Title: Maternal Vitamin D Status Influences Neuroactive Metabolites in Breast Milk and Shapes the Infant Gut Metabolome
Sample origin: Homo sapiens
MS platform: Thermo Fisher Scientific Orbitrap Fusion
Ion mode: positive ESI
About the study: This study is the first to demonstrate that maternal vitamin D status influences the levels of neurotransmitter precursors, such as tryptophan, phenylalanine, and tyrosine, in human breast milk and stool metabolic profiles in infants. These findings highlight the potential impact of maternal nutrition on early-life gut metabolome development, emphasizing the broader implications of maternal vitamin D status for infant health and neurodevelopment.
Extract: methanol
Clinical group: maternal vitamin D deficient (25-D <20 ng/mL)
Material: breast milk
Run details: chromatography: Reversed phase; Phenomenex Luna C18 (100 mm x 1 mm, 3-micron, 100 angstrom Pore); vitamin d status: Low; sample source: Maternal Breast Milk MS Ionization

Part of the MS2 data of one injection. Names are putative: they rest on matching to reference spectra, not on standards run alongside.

{"SpectrumId": 3877, "PrecMz": 371.3148, "Charge": "1+", "RtS": 1054, "Energy": 25, "peaks": [[71.086,123,"C5H11+"],[83.049,33,"C5H7O+"],[101.060,396,"C5H9O2+"],[102.063,35],[111.044,606,"C6H7O2+"],[112.047,77],[129.054,999,"C6H9O3+"],[130.058,142],[147.065,681,"C6H11O4+"],[148.068,101],[241.180,28,"C14H25O3+ from *C(=O)CCCCC(=O)OCC(CC)CCCC"],[259.190,39,"C14H27O4+ from *OC(=O)CCCCC(=O)OCC(CC)CCCC"]]}
Assignment: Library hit: Di(2-ethylhexyl) adipate; C22H42O4; [M+H]+; CCCCC(CC)COC(=O)CCCCC(=O)OCC(CC)CCCC.

{"SpectrumId": 3918, "PrecMz": 371.3148, "Charge": "1+", "RtS": 1064, "Energy": 25, "peaks": [[71.086,121,"C5H11+"],[83.049,27,"C5H7O+"],[101.060,342,"C5H9O2+"],[111.044,590,"C6H7O2+"],[112.047,25],[129.054,999,"C6H9O3+"],[130.058,44],[147.065,694,"C6H11O4+"],[148.068,36],[241.180,34,"C14H25O3+ from *C(=O)CCCCC(=O)OCC(CC)CCCC"],[259.190,56,"C14H27O4+ from *OC(=O)CCCCC(=O)OCC(CC)CCCC"]]}
Assignment: Neutral formula C22H42O4 ([M+H]+); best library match Di(2-ethylhexyl) adipate, SMILES CCCCC(CC)COC(=O)CCCCC(=O)OCC(CC)CCCC.

{"SpectrumId": 3919, "PrecMz": 371.3148, "Charge": "1+", "RtS": 1065, "Energy": 25, "peaks": [[71.086,120,"C5H11+"],[83.049,37,"C5H7O+"],[101.060,383,"C5H9O2+"],[102.063,39],[111.044,626,"C6H7O2+"],[112.047,81],[129.054,999,"C6H9O3+"],[130.058,136],[147.065,623,"C6H11O4+"],[148.068,97],[241.180,27,"C14H25O3+ from *C(=O)CCCCC(=O)OCC(CC)CCCC"],[259.190,42,"C14H27O4+ from *OC(=O)CCCCC(=O)OCC(CC)CCCC"]]}
Assignment: C22H42O4, seen as [M+H]+. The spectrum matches Di(2-ethylhexyl) adipate, CCCCC(CC)COC(=O)CCCCC(=O)OCC(CC)CCCC (MSI level 2). Class: Lipids and lipid-like molecules > Fatty Acyls.

{"SpectrumId": 3942, "PrecMz": 371.3148, "Charge": "1+", "RtS": 1072, "Energy": 25, "peaks": [[71.086,121,"C5H11+"],[83.049,27,"C5H7O+"],[101.060,347,"C5H9O2+"],[111.044,597,"C6H7O2+"],[112.047,26],[129.055,999,"C6H9O3+"],[130.058,47],[147.065,715,"C6H11O4+"],[148.068,32],[241.180,32,"C14H25O3+ from *C(=O)CCCCC(=O)OCC(CC)CCCC"],[259.190,50,"C14H27O4+ from *OC(=O)CCCCC(=O)OCC(CC)CCCC"]]}
Assignment: Level 2: Di(2-ethylhexyl) adipate | C22H42O4 | [M+H]+ | C(OC(=O)CCCCC(=O)OCC(CC)CCCC)C(CC)CCCC. Compound class: Fatty Acyls.

{"SpectrumId": 3943, "PrecMz": 371.3148, "Charge": "1+", "RtS": 1072, "Energy": 25, "peaks": [[71.086,122,"C5H11+"],[83.049,38,"C5H7O+"],[101.060,385,"C5H9O2+"],[102.063,32],[111.044,606,"C6H7O2+"],[112.047,84],[129.054,999,"C6H9O3+"],[130.058,134],[147.065,661,"C6H11O4+"],[148.068,89],[241.180,26,"C14H25O3+ from *C(=O)CCCCC(=O)OCC(CC)CCCC"],[259.191,37,"C14H27O4+ from *OC(=O)CCCCC(=O)OCC(CC)CCCC"]]}
Assignment: Level 2: Di(2-ethylhexyl) adipate | C22H42O4 | [M+H]+ | CCCCC(CC)COC(=O)CCCCC(=O)OCC(CC)CCCC

{"SpectrumId": 3977, "PrecMz": 371.3148, "Charge": "1+", "RtS": 1081, "Energy": 25, "peaks": [[71.086,116,"C5H11+"],[83.049,25,"C5H7O+"],[101.060,342,"C5H9O2+"],[111.044,612,"C6H7O2+"],[112.047,29],[129.054,999,"C6H9O3+"],[130.058,42],[147.065,693,"C6H11O4+"],[148.068,36],[241.180,35,"C14H25O3+ from *C(=O)CCCCC(=O)OCC(CC)CCCC"],[259.190,52,"C14H27O4+ from *OC(=O)CCCCC(=O)OCC(CC)CCCC"]]}
Assignment: Level 2: Di(2-ethylhexyl) adipate | C22H42O4 | [M+H]+ | C(C)C(CCCC)COC(=O)CCCCC(=O)OCC(CC)CCCC

{"SpectrumId": 3980, "PrecMz": 371.3148, "Charge": "1+", "RtS": 1082, "Energy": 25, "peaks": [[71.086,127,"C5H11+"],[83.049,35,"C5H7O+"],[101.060,384,"C5H9O2+"],[102.063,39],[111.044,607,"C6H7O2+"],[112.047,82],[129.054,999,"C6H9O3+"],[130.058,138],[147.065,739,"C6H11O4+"],[148.068,107],[241.180,24,"C14H25O3+ from *C(=O)CCCCC(=O)OCC(CC)CCCC"],[259.190,36,"C14H27O4+ from *OC(=O)CCCCC(=O)OCC(CC)CCCC"]]}
Assignment: Putatively Di(2-ethylhexyl) adipate (C22H42O4, [M+H]+): CCCCC(CC)COC(=O)CCCCC(=O)OCC(CC)CCCC

{"SpectrumId": 3982, "PrecMz": 371.3148, "Charge": "1+", "RtS": 1082, "Energy": 25, "peaks": [[71.086,137,"C5H11+"],[72.089,51],[83.049,45,"C5H7O+"],[101.060,435,"C5H9O2+"],[102.063,157],[111.044,579,"C6H7O2+"],[112.047,228],[129.055,999,"C6H9O3+"],[130.058,426],[131.059,29],[147.065,743,"C6H11O4+"],[148.068,304],[149.070,56],[260.194,37]]}
Assignment: Tentative: Di(2-ethylhexyl) adipate (C22H42O4, [M+H]+), CCCCC(CC)COC(=O)CCCCC(=O)OCC(CC)CCCC, or a close isomer. Class: Lipids and lipid-like molecules / Fatty Acyls.

{"SpectrumId": 3989, "PrecMz": 427.3778, "Charge": "1+", "RtS": 1084, "Energy": 25, "peaks": [[71.086,385,"C5H11+"],[85.101,591,"C6H13+"],[101.060,547,"C5H9O2+"],[111.044,613,"C6H7O2+"],[129.055,999,"C6H9O3+"],[130.058,68],[147.065,559,"C6H11O4+"],[149.045,270],[150.938,71],[167.055,375],[202.078,138],[269.211,709,"C16H29O3+"],[270.215,112],[287.222,122,"C16H31O4+"]]}
Assignment: Likely formula C26H50O4 ([M+H]+, ion C26H51O4+). Likely class: Fatty Acyls. Estimated probability 0.99.
Ranked candidates for C26H50O4 [M+H]+: 0.21 bis(8-methylnonyl) hexanedioate, CC(C)CCCCCCCOC(=O)CCCCC(=O)OCCCCCCCC(C)C | 0.05 didecyl hexanedioate, CCCCCCCCCCOC(=O)CCCCC(=O)OCCCCCCCCCC | 0.04 CC(C)CCCC(C)CCOC(=O)CCCCC(=O)OCCC(C)CCCC(C)C (in silico) | 0.04 bis(5-methyl-2-propan-2-ylhexyl) hexanedioate, CC(C)CCC(COC(=O)CCCCC(=O)OCC(CCC(C)C)C(C)C)C(C)C | 0.04 bis(2-ethyloctyl) hexanedioate, CCCCCCC(CC)COC(=O)CCCCC(=O)OCC(CC)CCCCCC | 0.62 other

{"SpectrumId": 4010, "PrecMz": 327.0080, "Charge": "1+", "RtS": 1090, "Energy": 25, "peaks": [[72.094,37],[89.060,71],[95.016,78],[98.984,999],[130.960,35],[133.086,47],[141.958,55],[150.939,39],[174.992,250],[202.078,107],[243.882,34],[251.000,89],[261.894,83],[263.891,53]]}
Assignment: Composition C9H19Cl3O4P+; not identified further. Likely class: Organic phosphoric acids and derivatives. Estimated probability 0.98.
Ranked candidates for C9H18Cl3O4P [M+H]+: 0.28 Tris(1-chloro-2-propyl)phosphate, CC(CCl)OP(=O)(OC(C)CCl)OC(C)CCl | 0.05 bis(1-chloropropan-2-yl) 2-chloropropyl phosphate, CC(Cl)COP(=O)(OC(C)CCl)OC(C)CCl | 0.04 Tris(2-chloropropyl) phosphate, CC(Cl)COP(=O)(OCC(C)Cl)OCC(C)Cl | 0.63 other

{"SpectrumId": 4012, "PrecMz": 371.3148, "Charge": "1+", "RtS": 1091, "Energy": 25, "peaks": [[71.086,118,"C5H11+"],[83.049,25,"C5H7O+"],[101.060,337,"C5H9O2+"],[111.044,600,"C6H7O2+"],[112.047,24],[129.054,999,"C6H9O3+"],[130.058,42],[147.065,711,"C6H11O4+"],[148.068,32],[241.180,35,"C14H25O3+ from *C(=O)CCCCC(=O)OCC(CC)CCCC"],[259.190,54,"C14H27O4+ from *OC(=O)CCCCC(=O)OCC(CC)CCCC"]]}
Assignment: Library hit: Di(2-ethylhexyl) adipate; C22H42O4; [M+H]+; C(CCC)C(CC)COC(=O)CCCCC(=O)OCC(CC)CCCC. (Fatty Acyls)

{"SpectrumId": 4013, "PrecMz": 371.3148, "Charge": "1+", "RtS": 1091, "Energy": 25, "peaks": [[71.086,122,"C5H11+"],[83.049,35,"C5H7O+"],[101.060,383,"C5H9O2+"],[102.063,35],[111.044,614,"C6H7O2+"],[112.047,76],[129.054,999,"C6H9O3+"],[130.058,135],[147.065,647,"C6H11O4+"],[148.068,96],[241.180,32,"C14H25O3+ from *C(=O)CCCCC(=O)OCC(CC)CCCC"],[259.190,38,"C14H27O4+ from *OC(=O)CCCCC(=O)OCC(CC)CCCC"]]}
Assignment: [M+H]+, C22H42O4, CCC(CCCC)COC(=O)CCCCC(=O)OCC(CC)CCCC, Di(2-ethylhexyl) adipate [level 2]

{"SpectrumId": 4016, "PrecMz": 371.3148, "Charge": "1+", "RtS": 1091, "Energy": 25, "peaks": [[71.086,131,"C5H11+"],[72.089,51],[83.049,38,"C5H7O+"],[101.060,388,"C5H9O2+"],[102.063,132],[111.044,637,"C6H7O2+"],[112.047,246],[129.055,999,"C6H9O3+"],[130.058,411],[147.065,750,"C6H11O4+"],[148.068,319],[149.070,53],[242.183,33],[260.194,37]]}
Assignment: Tentative: Di(2-ethylhexyl) adipate (C22H42O4, [M+H]+), O(CC(CC)CCCC)C(=O)CCCCC(=O)OCC(CC)CCCC, or a close isomer.

{"SpectrumId": 4048, "PrecMz": 371.3148, "Charge": "1+", "RtS": 1100, "Energy": 25, "peaks": [[71.086,124,"C5H11+"],[83.049,25,"C5H7O+"],[101.060,339,"C5H9O2+"],[111.044,608,"C6H7O2+"],[112.047,27],[129.055,999,"C6H9O3+"],[130.058,46],[147.065,704,"C6H11O4+"],[148.068,33],[241.180,28,"C14H25O3+ from *C(=O)CCCCC(=O)OCC(CC)CCCC"],[259.190,50,"C14H27O4+ from *OC(=O)CCCCC(=O)OCC(CC)CCCC"]]}
Assignment: Di(2-ethylhexyl) adipate, C22H42O4, [M+H]+, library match (level 2). SMILES CCCCC(CC)COC(=O)CCCCC(=O)OCC(CC)CCCC

{"SpectrumId": 4049, "PrecMz": 371.3148, "Charge": "1+", "RtS": 1101, "Energy": 25, "peaks": [[71.086,120,"C5H11+"],[83.049,31,"C5H7O+"],[101.060,362,"C5H9O2+"],[102.063,39],[111.044,593,"C6H7O2+"],[112.047,80],[129.055,999,"C6H9O3+"],[130.058,139],[147.065,676,"C6H11O4+"],[148.068,95],[241.180,25,"C14H25O3+ from *C(=O)CCCCC(=O)OCC(CC)CCCC"],[259.190,36,"C14H27O4+ from *OC(=O)CCCCC(=O)OCC(CC)CCCC"]]}
Assignment: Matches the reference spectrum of Di(2-ethylhexyl) adipate. Formula C22H42O4, ion [M+H]+, structure CCCCC(CC)COC(=O)CCCCC(=O)OCC(CC)CCCC.

{"SpectrumId": 4053, "PrecMz": 136.0215, "Charge": "1+", "RtS": 1101, "Energy": 25, "peaks": [[91.054,9],[94.065,9],[95.049,6],[109.011,43,"C6H5S+ (HCN lost)"],[136.021,999,"C7H6NS+ precursor"]]}
Assignment: Composition C7H6NS+; not identified further. Estimated probability 0.97.

{"SpectrumId": 4085, "PrecMz": 371.3148, "Charge": "1+", "RtS": 1110, "Energy": 25, "peaks": [[71.086,117,"C5H11+"],[83.049,23,"C5H7O+"],[101.060,338,"C5H9O2+"],[111.044,604,"C6H7O2+"],[112.047,28],[129.055,999,"C6H9O3+"],[130.058,46],[147.065,685,"C6H11O4+"],[148.068,31],[241.180,33,"C14H25O3+ from *C(=O)CCCCC(=O)OCC(CC)CCCC"],[259.190,49,"C14H27O4+ from *OC(=O)CCCCC(=O)OCC(CC)CCCC"]]}
Assignment: [M+H]+, C22H42O4, CCCCC(CC)COC(=O)CCCCC(=O)OCC(CC)CCCC, Di(2-ethylhexyl) adipate [level 2]

{"SpectrumId": 4086, "PrecMz": 371.3148, "Charge": "1+", "RtS": 1110, "Energy": 25, "peaks": [[71.086,125,"C5H11+"],[83.049,39,"C5H7O+"],[101.060,380,"C5H9O2+"],[102.063,35],[111.044,605,"C6H7O2+"],[112.047,80],[129.054,999,"C6H9O3+"],[130.058,136],[147.065,640,"C6H11O4+"],[148.068,95],[241.180,29,"C14H25O3+ from *C(=O)CCCCC(=O)OCC(CC)CCCC"],[259.191,40,"C14H27O4+ from *OC(=O)CCCCC(=O)OCC(CC)CCCC"]]}
Assignment: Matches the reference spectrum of Di(2-ethylhexyl) adipate. Formula C22H42O4, ion [M+H]+, structure CCCCC(CC)COC(=O)CCCCC(=O)OCC(CC)CCCC. (Fatty Acyls)

{"SpectrumId": 4114, "PrecMz": 371.3148, "Charge": "1+", "RtS": 1119, "Energy": 25, "peaks": [[71.086,126,"C5H11+"],[83.049,25,"C5H7O+"],[101.060,360,"C5H9O2+"],[111.044,627,"C6H7O2+"],[112.047,28],[129.055,999,"C6H9O3+"],[130.058,45],[147.065,696,"C6H11O4+"],[148.068,34],[241.180,33,"C14H25O3+ from *C(=O)CCCCC(=O)OCC(CC)CCCC"],[259.190,50,"C14H27O4+ from *OC(=O)CCCCC(=O)OCC(CC)CCCC"]]}
Assignment: Neutral formula C22H42O4 ([M+H]+); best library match Di(2-ethylhexyl) adipate, SMILES CCCCC(CC)COC(=O)CCCCC(=O)OCC(CC)CCCC. Compound class: Lipids and lipid-like molecules > Fatty Acyls.

{"SpectrumId": 4115, "PrecMz": 371.3148, "Charge": "1+", "RtS": 1119, "Energy": 25, "peaks": [[71.086,127,"C5H11+"],[83.049,34,"C5H7O+"],[101.060,380,"C5H9O2+"],[102.063,37],[111.044,610,"C6H7O2+"],[112.047,76],[129.054,999,"C6H9O3+"],[130.058,132],[147.065,672,"C6H11O4+"],[148.068,93],[241.180,28,"C14H25O3+ from *C(=O)CCCCC(=O)OCC(CC)CCCC"],[259.190,37,"C14H27O4+ from *OC(=O)CCCCC(=O)OCC(CC)CCCC"]]}
Assignment: Putatively Di(2-ethylhexyl) adipate (C22H42O4, [M+H]+): CCCCC(CC)COC(=O)CCCCC(=O)OCC(CC)CCCC. (Lipids and lipid-like molecules > Fatty Acyls)

{"SpectrumId": 4122, "PrecMz": 371.3148, "Charge": "1+", "RtS": 1120, "Energy": 25, "peaks": [[71.086,144,"C5H11+"],[72.089,43],[83.049,37,"C5H7O+"],[101.060,392,"C5H9O2+"],[102.063,126],[111.044,586,"C6H7O2+"],[112.047,213],[129.055,999,"C6H9O3+"],[130.058,390],[147.065,690,"C6H11O4+"],[148.068,310],[149.070,61],[242.183,25],[260.194,39]]}
Assignment: Formula C22H42O4, ion [M+H]+. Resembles Di(2-ethylhexyl) adipate (CCCCC(CC)COC(=O)CCCCC(=O)OCC(CC)CCCC) but not peak for peak; possibly an isomer. Class: Lipids and lipid-like molecules / Fatty Acyls.

{"SpectrumId": 4123, "PrecMz": 136.0215, "Charge": "1+", "RtS": 1120, "Energy": 25, "peaks": [[91.054,9],[94.065,11],[95.049,5],[109.011,36,"C6H5S+ (HCN lost)"],[136.021,999,"C7H6NS+ precursor"]]}
Assignment: Composition C7H6NS+; not identified further. Likely class: Benzothiazoles. Estimated probability 0.97.

{"SpectrumId": 4126, "PrecMz": 427.3778, "Charge": "1+", "RtS": 1121, "Energy": 25, "peaks": [[71.086,393,"C5H11+"],[85.101,513,"C6H13+"],[99.117,78,"C7H15+"],[101.060,340,"C5H9O2+"],[111.044,616,"C6H7O2+"],[129.055,999,"C6H9O3+"],[147.065,544,"C6H11O4+"],[149.045,263],[167.055,390],[202.078,134],[269.211,628,"C16H29O3+"],[270.215,100],[287.222,124,"C16H31O4+"],[427.379,108,"C26H51O4+ precursor"]]}
Assignment: Likely formula C26H50O4 ([M+H]+, ion C26H51O4+). Likely class: Fatty Acyls. Estimated probability 0.99.
Ranked candidates for C26H50O4 [M+H]+: 0.21 bis(8-methylnonyl) hexanedioate, CC(C)CCCCCCCOC(=O)CCCCC(=O)OCCCCCCCC(C)C | 0.05 didecyl hexanedioate, CCCCCCCCCCOC(=O)CCCCC(=O)OCCCCCCCCCC | 0.04 CC(C)CCCC(C)CCOC(=O)CCCCC(=O)OCCC(C)CCCC(C)C (in silico) | 0.04 bis(5-methyl-2-propan-2-ylhexyl) hexanedioate, CC(C)CCC(COC(=O)CCCCC(=O)OCC(CCC(C)C)C(C)C)C(C)C | 0.04 bis(2-ethyloctyl) hexanedioate, CCCCCCC(CC)COC(=O)CCCCC(=O)OCC(CC)CCCCCC | 0.62 other

{"SpectrumId": 4132, "PrecMz": 241.1798, "Charge": "1+", "RtS": 1122, "Energy": 25, "peaks": [[55.054,369,"C4H7+"],[101.060,999,"C5H9O2+"],[111.044,491,"C6H7O2+"],[126.116,274],[129.054,608,"C6H9O3+"],[202.078,697],[223.935,307]]}
Assignment: Composition C14H25O3+; not identified further. Estimated probability 0.99.

{"SpectrumId": 4151, "PrecMz": 371.3147, "Charge": "1+", "RtS": 1128, "Energy": 25, "peaks": [[71.086,119,"C5H11+"],[83.049,28,"C5H7O+"],[101.060,334,"C5H9O2+"],[111.044,610,"C6H7O2+"],[112.047,25],[129.054,999,"C6H9O3+"],[130.058,43],[147.065,695,"C6H11O4+"],[148.068,34],[241.180,32,"C14H25O3+ from *C(=O)CCCCC(=O)OCC(CC)CCCC"],[259.190,57,"C14H27O4+ from *OC(=O)CCCCC(=O)OCC(CC)CCCC"]]}
Assignment: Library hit: Di(2-ethylhexyl) adipate; C22H42O4; [M+H]+; CCCCC(CC)COC(=O)CCCCC(=O)OCC(CC)CCCC.

{"SpectrumId": 4152, "PrecMz": 371.3147, "Charge": "1+", "RtS": 1129, "Energy": 25, "peaks": [[71.086,120,"C5H11+"],[83.049,35,"C5H7O+"],[101.060,388,"C5H9O2+"],[102.063,40],[111.044,619,"C6H7O2+"],[112.047,81],[129.054,999,"C6H9O3+"],[130.058,132],[147.065,622,"C6H11O4+"],[148.068,90],[241.180,29,"C14H25O3+ from *C(=O)CCCCC(=O)OCC(CC)CCCC"],[259.190,41,"C14H27O4+ from *OC(=O)CCCCC(=O)OCC(CC)CCCC"]]}
Assignment: Level 2: Di(2-ethylhexyl) adipate | C22H42O4 | [M+H]+ | CCCCC(CC)COC(=O)CCCCC(=O)OCC(CC)CCCC

{"SpectrumId": 4155, "PrecMz": 388.3419, "Charge": "1+", "RtS": 1129, "Energy": 25, "peaks": [[71.086,78,"C5H11+"],[89.060,41],[101.060,171,"C5H9O2+"],[111.044,368,"C6H7O2+"],[112.047,27],[129.055,999,"C6H9O3+"],[133.086,32],[147.065,856,"C6H11O4+"],[148.069,50],[202.078,50],[241.180,79],[259.191,149,"C14H27O4+"],[371.229,51],[371.316,79,"C22H43O4+ (NH3 lost)"]]}
Assignment: Di(2-ethylhexyl) adipate, CCCCC(CC)COC(=O)CCCCC(=O)OCC(CC)CCCC or a close isomer (C22H42O4, [M+NH4]+). Likely class: Fatty Acyls. Estimated probability 0.94.
Ranked candidates for C22H42O4 [M+NH4]+: 0.46 Di(2-ethylhexyl) adipate, CCCCC(CC)COC(=O)CCCCC(=O)OCC(CC)CCCC | 0.54 other

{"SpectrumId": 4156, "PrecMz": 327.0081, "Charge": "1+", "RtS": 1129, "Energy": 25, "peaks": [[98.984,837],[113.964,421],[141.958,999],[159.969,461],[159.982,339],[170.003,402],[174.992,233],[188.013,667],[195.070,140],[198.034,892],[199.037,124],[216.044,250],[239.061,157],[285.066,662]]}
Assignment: No confident match or formula.

{"SpectrumId": 4162, "PrecMz": 371.3148, "Charge": "1+", "RtS": 1130, "Energy": 25, "peaks": [[71.086,135,"C5H11+"],[72.089,44],[83.049,37,"C5H7O+"],[101.060,420,"C5H9O2+"],[102.063,135],[111.044,587,"C6H7O2+"],[112.047,223],[129.055,999,"C6H9O3+"],[130.058,410],[147.065,842,"C6H11O4+"],[148.068,355],[149.070,62],[242.183,28],[260.194,38]]}
Assignment: Level 3: C22H42O4 | [M+H]+ | Di(2-ethylhexyl) adipate or isomer | CCCCC(CC)COC(=O)CCCCC(=O)OCC(CC)CCCC

{"SpectrumId": 4199, "PrecMz": 371.3148, "Charge": "1+", "RtS": 1139, "Energy": 25, "peaks": [[71.086,117,"C5H11+"],[83.049,26,"C5H7O+"],[101.060,328,"C5H9O2+"],[111.044,579,"C6H7O2+"],[112.047,27],[129.054,999,"C6H9O3+"],[130.058,48],[147.065,676,"C6H11O4+"],[148.068,31],[241.180,28,"C14H25O3+ from *C(=O)CCCCC(=O)OCC(CC)CCCC"],[259.190,51,"C14H27O4+ from *OC(=O)CCCCC(=O)OCC(CC)CCCC"]]}
Assignment: Level 2: Di(2-ethylhexyl) adipate | C22H42O4 | [M+H]+ | CCCCC(CC)COC(=O)CCCCC(=O)OCC(CC)CCCC. (Lipids and lipid-like molecules > Fatty Acyls)
